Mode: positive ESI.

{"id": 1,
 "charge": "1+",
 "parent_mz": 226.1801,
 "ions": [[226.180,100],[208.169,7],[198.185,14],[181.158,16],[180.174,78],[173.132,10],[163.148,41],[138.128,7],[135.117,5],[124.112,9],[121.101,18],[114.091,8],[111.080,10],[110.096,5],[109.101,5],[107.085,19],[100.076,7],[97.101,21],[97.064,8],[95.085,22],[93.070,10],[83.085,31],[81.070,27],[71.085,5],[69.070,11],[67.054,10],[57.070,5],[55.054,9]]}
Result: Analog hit: FA 13:1;O2 | [M+H-H2O]+ | delta -0.9840 | +HN -O. Ion formula C13H24NO2+. Probably O replaced by NH (such as acid to amide); the site is not known. Treat the relationship as a lead only. Elutes at 3.0 min.
Annotated peaks: 55.054 = C4H7+; 57.070 = C4H9+; 67.054 = C5H7+; 69.070 = C5H9+; 71.085 = C5H11+; 81.070 = C6H9+; 83.085 = C6H11+; 93.070 = C7H9+; 95.085 = C7H11+; 97.064 = C6H9O+; 97.101 = C7H13+; 100.076 = C5H10NO+; 107.085 = C8H11+; 109.101 = C8H13+; 110.096 = C7H12N+; 111.080 = C7H11O+; 114.091 = C6H12NO+; 121.101 = C9H13+; 124.112 = C8H14N+; 135.117 = C10H15+ loss of C3H9NO2; 138.128 = C9H16N+ loss of C4H8O2; 163.148 = C12H19+ loss of CH5NO2; 180.174 = C12H22N+ loss of CH2O2; 181.158 = C12H21O+ loss of CH3NO; 226.180 = C13H24NO2+ (precursor)

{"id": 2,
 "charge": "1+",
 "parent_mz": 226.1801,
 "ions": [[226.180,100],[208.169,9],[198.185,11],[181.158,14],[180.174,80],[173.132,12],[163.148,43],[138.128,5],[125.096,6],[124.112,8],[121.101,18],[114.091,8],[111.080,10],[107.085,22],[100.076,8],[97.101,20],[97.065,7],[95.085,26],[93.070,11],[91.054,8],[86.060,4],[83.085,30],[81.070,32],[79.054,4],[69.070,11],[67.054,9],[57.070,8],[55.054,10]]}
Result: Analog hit: FA 13:1;O2 | [M+H-H2O]+ | delta -0.9840 | +HN -O. That gives C13H24NO2+. Likely change: O replaced by NH (such as acid to amide). The link is tentative. Elutes at 3.1 min.
Annotated peaks: 55.054 = C4H7+; 57.070 = C4H9+; 67.054 = C5H7+; 69.070 = C5H9+; 79.054 = C6H7+; 81.070 = C6H9+; 83.085 = C6H11+; 93.070 = C7H9+; 95.085 = C7H11+; 97.065 = C6H9O+; 97.101 = C7H13+; 100.076 = C5H10NO+; 107.085 = C8H11+; 111.080 = C7H11O+; 114.091 = C6H12NO+; 121.101 = C9H13+; 124.112 = C8H14N+; 125.096 = C8H13O+; 138.128 = C9H16N+ loss of C4H8O2; 163.148 = C12H19+ loss of CH5NO2; 180.174 = C12H22N+ loss of CH2O2; 181.158 = C12H21O+ loss of CH3NO; 226.180 = C13H24NO2+ (precursor)

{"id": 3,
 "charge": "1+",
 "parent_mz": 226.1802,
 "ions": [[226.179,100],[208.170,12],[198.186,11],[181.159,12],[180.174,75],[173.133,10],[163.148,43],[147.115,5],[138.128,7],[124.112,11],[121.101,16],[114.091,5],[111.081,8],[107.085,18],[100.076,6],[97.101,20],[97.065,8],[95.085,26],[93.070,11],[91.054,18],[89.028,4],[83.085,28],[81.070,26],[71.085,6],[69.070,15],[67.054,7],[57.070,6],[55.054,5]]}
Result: Composition C13H24NO2+; not identified further. Confidence 1.00. Elutes at 3.2 min.
Annotated peaks: 55.054 = C4H7+; 57.070 = C4H9+; 67.054 = C5H7+; 69.070 = C5H9+; 71.085 = C5H11+; 81.070 = C6H9+; 83.085 = C6H11+; 91.054 = C7H7+; 93.070 = C7H9+; 95.085 = C7H11+; 97.065 = C6H9O+; 97.101 = C7H13+; 100.076 = C5H10NO+; 107.085 = C8H11+; 111.081 = C7H11O+; 114.091 = C6H12NO+; 121.101 = C9H13+; 124.112 = C8H14N+; 138.128 = C9H16N+ loss of C4H8O2; 163.148 = C12H19+ loss of CH5NO2; 173.133 = C13H17+ loss of 2 H2O + NH3; 180.174 = C12H22N+ loss of CH2O2; 181.159 = C12H21O+ loss of CH3NO; 208.170 = C13H22NO+ loss of H2O; 226.179 = C13H24NO2+ (precursor)

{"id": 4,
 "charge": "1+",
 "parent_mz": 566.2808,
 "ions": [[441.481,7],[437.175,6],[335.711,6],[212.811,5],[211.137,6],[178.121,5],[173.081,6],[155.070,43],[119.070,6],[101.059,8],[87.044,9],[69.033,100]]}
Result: Likely formula C25H40O13 ([M+NH4]+, ion C25H44NO13+). Likely class: Carboxylic acids and derivatives. Confidence 0.97. Elutes at 4.3 min.
Annotated peaks: 69.033 = C4H5O+; 87.044 = C4H7O2+; 101.059 = C5H9O2+; 119.070 = C5H11O3+; 155.070 = C8H11O3+; 173.081 = C8H13O4+
Chance of each structure for C25H40O13 [M+NH4]+: COC(=O)CC(C)OC(=O)CC(C)OC(=O)CC(C)OC(=O)CC(C)OC(=O)CC(C)OC(=O)CC(C)O (in silico) 0.20; not listed 0.80

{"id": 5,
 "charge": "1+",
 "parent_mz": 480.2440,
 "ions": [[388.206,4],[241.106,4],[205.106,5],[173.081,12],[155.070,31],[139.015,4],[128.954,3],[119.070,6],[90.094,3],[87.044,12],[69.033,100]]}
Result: Likely formula C21H34O11 ([M+NH4]+, ion C21H38NO11+). Confidence 0.98. Elutes at 4.3 min.
Annotated peaks: 69.033 = C4H5O+; 87.044 = C4H7O2+; 119.070 = C5H11O3+; 155.070 = C8H11O3+; 173.081 = C8H13O4+; 205.106 = C9H17O5+; 241.106 = C12H17O5+
Chance of each structure for C21H34O11 [M+NH4]+: COC(=O)CC(C)OC(=O)CC(C)OC(=O)CC(C)OC(=O)CC(C)OC(=O)CC(C)O (in silico) 0.20; not listed 0.80

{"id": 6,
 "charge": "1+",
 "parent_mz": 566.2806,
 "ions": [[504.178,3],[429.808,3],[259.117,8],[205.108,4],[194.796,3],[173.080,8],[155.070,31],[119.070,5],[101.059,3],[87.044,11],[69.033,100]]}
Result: Likely formula C25H40O13 ([M+NH4]+, ion C25H44NO13+). Confidence 0.99. Elutes at 4.4 min.
Annotated peaks: 69.033 = C4H5O+; 87.044 = C4H7O2+; 119.070 = C5H11O3+; 155.070 = C8H11O3+; 173.080 = C8H13O4+; 259.117 = C12H19O6+
Chance of each structure for C25H40O13 [M+NH4]+: COC(=O)CC(C)OC(=O)CC(C)OC(=O)CC(C)OC(=O)CC(C)OC(=O)CC(C)OC(=O)CC(C)O (in silico) 0.20; not listed 0.80

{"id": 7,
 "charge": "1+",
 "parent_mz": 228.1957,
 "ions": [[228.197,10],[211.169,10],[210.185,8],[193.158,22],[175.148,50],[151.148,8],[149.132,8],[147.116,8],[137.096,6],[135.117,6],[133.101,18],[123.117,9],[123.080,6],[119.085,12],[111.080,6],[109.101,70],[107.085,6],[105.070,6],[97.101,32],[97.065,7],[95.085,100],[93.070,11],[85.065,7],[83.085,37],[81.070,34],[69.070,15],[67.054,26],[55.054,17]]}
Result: Composition C13H26NO2+; not identified further. Likely class: Fatty Acyls. Confidence 1.00. Elutes at 4.5 min.
Annotated peaks: 55.054 = C4H7+; 67.054 = C5H7+; 69.070 = C5H9+; 81.070 = C6H9+; 83.085 = C6H11+; 85.065 = C5H9O+; 93.070 = C7H9+; 95.085 = C7H11+; 97.065 = C6H9O+; 97.101 = C7H13+; 105.070 = C8H9+; 107.085 = C8H11+; 109.101 = C8H13+; 111.080 = C7H11O+; 119.085 = C9H11+; 123.080 = C8H11O+; 123.117 = C9H15+; 133.101 = C10H13+ loss of C3H13NO2; 135.117 = C10H15+ loss of C3H11NO2; 147.116 = C11H15+ loss of C2H11NO2; 149.132 = C11H17+ loss of C2H9NO2; 151.148 = C11H19+ loss of C2H7NO2; 175.148 = C13H19+ loss of 2 H2O + NH3; 193.158 = C13H21O+ loss of H2O + NH3; 210.185 = C13H24NO+ loss of H2O; 211.169 = C13H23O2+ loss of NH3; 228.197 = C13H26NO2+ (precursor)

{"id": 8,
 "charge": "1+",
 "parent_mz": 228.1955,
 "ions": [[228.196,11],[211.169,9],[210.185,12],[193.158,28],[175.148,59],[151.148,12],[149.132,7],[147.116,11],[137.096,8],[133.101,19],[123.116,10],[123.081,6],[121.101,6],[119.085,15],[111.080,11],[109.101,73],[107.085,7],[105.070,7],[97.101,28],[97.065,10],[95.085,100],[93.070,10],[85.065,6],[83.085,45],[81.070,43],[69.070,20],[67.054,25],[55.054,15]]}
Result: Composition C13H26NO2+; not identified further. Likely class: Fatty Acyls. Confidence 1.00. Elutes at 4.7 min.
Annotated peaks: 55.054 = C4H7+; 67.054 = C5H7+; 69.070 = C5H9+; 81.070 = C6H9+; 83.085 = C6H11+; 85.065 = C5H9O+; 93.070 = C7H9+; 95.085 = C7H11+; 97.065 = C6H9O+; 97.101 = C7H13+; 105.070 = C8H9+; 107.085 = C8H11+; 109.101 = C8H13+; 111.080 = C7H11O+; 119.085 = C9H11+; 121.101 = C9H13+; 123.081 = C8H11O+; 123.116 = C9H15+; 133.101 = C10H13+ loss of C3H13NO2; 147.116 = C11H15+ loss of C2H11NO2; 149.132 = C11H17+ loss of C2H9NO2; 151.148 = C11H19+ loss of C2H7NO2; 175.148 = C13H19+ loss of 2 H2O + NH3; 193.158 = C13H21O+ loss of H2O + NH3; 210.185 = C13H24NO+ loss of H2O; 211.169 = C13H23O2+ loss of NH3; 228.196 = C13H26NO2+ (precursor)

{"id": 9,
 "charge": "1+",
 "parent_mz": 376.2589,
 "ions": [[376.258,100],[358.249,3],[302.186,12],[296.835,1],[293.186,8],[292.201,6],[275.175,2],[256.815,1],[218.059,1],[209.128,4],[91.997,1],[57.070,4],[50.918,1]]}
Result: Composition C21H34N3O3+; not identified further. Confidence 0.93. Elutes at 4.8 min.
Annotated peaks: 57.070 = C4H9+; 209.128 = C11H17N2O2+; 275.175 = C16H23N2O2+; 292.201 = C16H26N3O2+ loss of C5H8O; 293.186 = C16H25N2O3+ loss of C5H9N; 302.186 = C17H24N3O2+ loss of C4H10O; 358.249 = C21H32N3O2+ loss of H2O; 376.258 = C21H34N3O3+ (precursor)

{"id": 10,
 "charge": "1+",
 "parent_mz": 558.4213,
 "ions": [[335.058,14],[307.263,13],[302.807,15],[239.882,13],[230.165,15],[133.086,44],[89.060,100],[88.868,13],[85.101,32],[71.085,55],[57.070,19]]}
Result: Likely formula C27H56O10 ([M+NH4]+, ion C27H60NO10+). Likely class: Organooxygen compounds. Confidence 0.93. Elutes at 5.3 min.
Annotated peaks: 57.070 = C4H9+; 71.085 = C5H11+; 85.101 = C6H13+; 89.060 = C4H9O2+; 133.086 = C6H13O3+; 230.165 = C16H22O+•
Chance of each structure for C27H56O10 [M+NH4]+: CCCCCCCCCOCCOCCOCCOCCOCCOCCOCCOCCOCCO 0.46; not listed 0.54

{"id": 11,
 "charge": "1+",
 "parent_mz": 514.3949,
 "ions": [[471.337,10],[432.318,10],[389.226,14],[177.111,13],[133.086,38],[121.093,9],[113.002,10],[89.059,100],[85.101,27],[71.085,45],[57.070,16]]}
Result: Likely formula C25H52O9 ([M+NH4]+, ion C25H56NO9+). Confidence 0.94. Elutes at 5.4 min.
Annotated peaks: 57.070 = C4H9+; 71.085 = C5H11+; 85.101 = C6H13+; 89.059 = C4H9O2+; 133.086 = C6H13O3+; 177.111 = C8H17O4+
Chance of each structure for C25H52O9 [M+NH4]+: CCCCCCCCCOCCOCCOCCOCCOCCOCCOCCOCCO 0.46; CC(C)CCCCCCOCCOCCOCCOCCOCCOCCOCCOCCO (in silico) 0.03; not listed 0.51

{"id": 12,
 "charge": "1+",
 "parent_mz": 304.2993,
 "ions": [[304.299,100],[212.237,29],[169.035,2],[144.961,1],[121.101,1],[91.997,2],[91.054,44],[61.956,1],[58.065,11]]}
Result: [M]+ of C21H38N: Benzododecinium, CCCCCCCCCCCC[N+](C)(C)Cc1ccccc1, or an isomer much like it. Confidence 0.96. Elutes at 5.5 min.
Annotated peaks: 58.065 = C3H8N+; 91.054 = C7H7+; 212.237 = C14H30N+ loss of C7H8; 304.299 = C21H38N+ (precursor)
Chance of each structure for C21H38N [M]+: Benzododecinium, CCCCCCCCCCCC[N+](C)(C)Cc1ccccc1 0.96; not listed 0.04

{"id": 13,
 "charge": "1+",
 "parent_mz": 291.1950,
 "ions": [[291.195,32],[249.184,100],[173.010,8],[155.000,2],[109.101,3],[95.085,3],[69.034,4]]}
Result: Composition C18H27O3+; not identified further. Confidence 0.98. Elutes at 5.5 min.
Annotated peaks: 249.184 = C16H25O2+ loss of C2H2O; 291.195 = C18H27O3+ (precursor)

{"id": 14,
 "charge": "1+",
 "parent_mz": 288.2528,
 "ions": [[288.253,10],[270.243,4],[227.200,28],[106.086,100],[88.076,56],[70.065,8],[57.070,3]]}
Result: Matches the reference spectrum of Lauryl diethanolamide. Formula C16H33NO3, ion [M+H]+, structure CCCCCCCCCCCC(=O)N(CCO)CCO. Branching and double-bond position are not determined by this spectrum. Elutes at 5.7 min.
Annotated peaks: 57.070 = C4H9+; 70.065 = C4H8N+; 88.076 = C4H10NO+; 106.086 = C4H12NO2+; 227.200 = C14H27O2+ loss of C2H7NO; 270.243 = C16H32NO2+ loss of H2O; 288.253 = C16H34NO3+ (precursor)

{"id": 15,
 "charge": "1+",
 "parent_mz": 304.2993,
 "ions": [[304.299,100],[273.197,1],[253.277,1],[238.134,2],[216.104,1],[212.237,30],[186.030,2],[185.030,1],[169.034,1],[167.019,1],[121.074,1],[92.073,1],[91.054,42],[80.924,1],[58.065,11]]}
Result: [M]+ of C21H38N: Benzododecinium, CCCCCCCCCCCC[N+](C)(C)Cc1ccccc1, or an isomer much like it. Likely class: Benzene and substituted derivatives. Confidence 0.95. Elutes at 5.8 min.
Annotated peaks: 58.065 = C3H8N+; 91.054 = C7H7+; 212.237 = C14H30N+ loss of C7H8; 304.299 = C21H38N+ (precursor)
Chance of each structure for C21H38N [M]+: Benzododecinium, CCCCCCCCCCCC[N+](C)(C)Cc1ccccc1 0.95; not listed 0.05

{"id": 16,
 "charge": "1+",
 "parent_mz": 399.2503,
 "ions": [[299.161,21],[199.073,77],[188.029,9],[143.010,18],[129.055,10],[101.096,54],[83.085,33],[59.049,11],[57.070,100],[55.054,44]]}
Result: Composition C18H40O7P+; not identified further. Likely class: Organic phosphoric acids and derivatives. Confidence 1.00. Elutes at 5.9 min.
Annotated peaks: 55.054 = C4H7+; 57.070 = C4H9+; 59.049 = C3H7O+; 83.085 = C6H11+; 101.096 = C6H13O+; 129.055 = C6H9O3+; 143.010 = C2H8O5P+; 199.073 = C6H16O5P+; 299.161 = C12H28O6P+

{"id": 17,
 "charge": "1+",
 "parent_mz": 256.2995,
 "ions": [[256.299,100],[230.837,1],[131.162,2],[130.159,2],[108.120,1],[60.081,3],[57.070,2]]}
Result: Composition C17H38N+; not identified further. Likely class: Organonitrogen compounds. Confidence 1.00. Elutes at 6.0 min.
Annotated peaks: 57.070 = C4H9+; 60.081 = C3H10N+; 130.159 = C8H20N+; 256.299 = C17H38N+ (precursor)
Chance of each structure for C17H38N [M]+: Trimethyltetradecylammonium, CCCCCCCCCCCCCC[N+](C)(C)C 0.16; not listed 0.84

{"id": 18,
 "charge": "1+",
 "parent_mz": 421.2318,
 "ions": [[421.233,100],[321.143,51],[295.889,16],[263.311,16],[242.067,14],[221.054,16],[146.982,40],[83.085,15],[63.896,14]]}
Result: Likely formula C18H39O7P ([M+Na]+, ion C18H39NaO7P+). Likely class: Organic phosphoric acids and derivatives. Confidence 0.92. Elutes at 6.1 min.
Annotated peaks: 83.085 = C6H11+; 146.982 = C2H5NaO4P+; 221.054 = C6H15NaO5P+; 321.143 = C12H27NaO6P+; 421.233 = C18H39NaO7P+ (precursor)
Chance of each structure for C18H39O7P [M+Na]+: Tri(butoxyethyl)phosphate, CCCCOCCOP(=O)(OCCOCCCC)OCCOCCCC 0.16; not listed 0.84

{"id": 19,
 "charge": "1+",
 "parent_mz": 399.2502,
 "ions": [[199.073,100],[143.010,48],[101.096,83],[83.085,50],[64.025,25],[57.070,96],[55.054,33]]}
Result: [M+H]+ of Tri(butoxyethyl)phosphate (C18H39O7P); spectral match. C(CC)COCCOP(=O)(OCCOCCCC)OCCOCCCC. (Organic acids and derivatives / Organic phosphoric acids and derivatives). Elutes at 6.1 min.
Annotated peaks: 55.054 = C4H7+; 57.070 = C4H9+; 83.085 = C6H11+; 101.096 = C6H13O+; 143.010 = C2H8O5P+; 199.073 = C6H16O5P+

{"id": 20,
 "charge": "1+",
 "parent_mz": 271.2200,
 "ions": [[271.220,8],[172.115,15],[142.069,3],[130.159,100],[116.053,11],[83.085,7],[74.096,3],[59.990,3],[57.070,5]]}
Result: Likely formula C15H30N2S ([M+H]+, ion C15H31N2S+). Likely class: Thioureas. Confidence 1.00. Elutes at 6.1 min.
Annotated peaks: 57.070 = C4H9+; 83.085 = C6H11+; 116.053 = C5H10NS+; 130.159 = C8H20N+; 172.115 = C9H18NS+ loss of C6H13N; 271.220 = C15H31N2S+ (precursor)
Chance of each structure for C15H30N2S [M+H]+: 1,1-dibutyl-3-cyclohexylthiourea, CCCCN(CCCC)C(=S)NC1CCCCC1 0.36; 3-cyclohexyl-1,1-bis(2-methylpropyl)thiourea, CC(C)CN(CC(C)C)C(=S)NC1CCCCC1 0.15; not listed 0.49

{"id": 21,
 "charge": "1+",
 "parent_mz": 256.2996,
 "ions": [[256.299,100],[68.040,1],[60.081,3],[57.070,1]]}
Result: Composition C17H38N+; not identified further. Likely class: Organonitrogen compounds. Confidence 1.00. Elutes at 6.4 min.
Annotated peaks: 57.070 = C4H9+; 60.081 = C3H10N+; 256.299 = C17H38N+ (precursor)

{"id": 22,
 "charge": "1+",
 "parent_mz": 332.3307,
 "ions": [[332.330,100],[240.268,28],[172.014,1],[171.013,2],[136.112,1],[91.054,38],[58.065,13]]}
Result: Composition C23H42N+; not identified further. Likely class: Benzene and substituted derivatives. Confidence 1.00. Elutes at 6.4 min.
Annotated peaks: 58.065 = C3H8N+; 91.054 = C7H7+; 240.268 = C16H34N+ loss of C7H8; 332.330 = C23H42N+ (precursor)

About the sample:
Species: Homo sapiens
Instrument: Thermo Q Exactive Orbitrap
Preparation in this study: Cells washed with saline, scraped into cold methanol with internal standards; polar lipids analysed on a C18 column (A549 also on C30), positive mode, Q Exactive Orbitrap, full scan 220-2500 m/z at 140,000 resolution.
This injection: time: 24 hours; material: lung cancer cells; method: reversed phase C18, positive mode; genotype: wild type; strain: A549
Study: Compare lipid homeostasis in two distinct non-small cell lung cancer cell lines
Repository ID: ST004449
